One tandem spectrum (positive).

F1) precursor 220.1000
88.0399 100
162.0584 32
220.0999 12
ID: Ion C9H18NO3S+, likely [M+H]+ of C9H17NO3S; structure open. Likely class: Carboxylic acids and derivatives. (p = 0.81). tR 62 s.
Peaks:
  m/z 88.0399 C3H6NO2+
  m/z 162.0584 C6H12NO2S+ (loss of C3H6O)
  m/z 220.0999 precursor
Structure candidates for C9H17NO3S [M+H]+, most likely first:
  CSCCC(NCCC(C)=O)C(=O)O (in silico) 0.17
  CC(=O)CC(C)NC(CCS)C(=O)O 0.13
  other 0.70

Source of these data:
Organism: Mus musculus
MS platform: Q Exactive
Study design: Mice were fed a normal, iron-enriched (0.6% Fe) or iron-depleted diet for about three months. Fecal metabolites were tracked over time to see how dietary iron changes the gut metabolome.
Run details: extract: methanol-water (4:1); material: feces; method: C18 reverse phase, positive ESI, Q Exactive; health: healthy
Project: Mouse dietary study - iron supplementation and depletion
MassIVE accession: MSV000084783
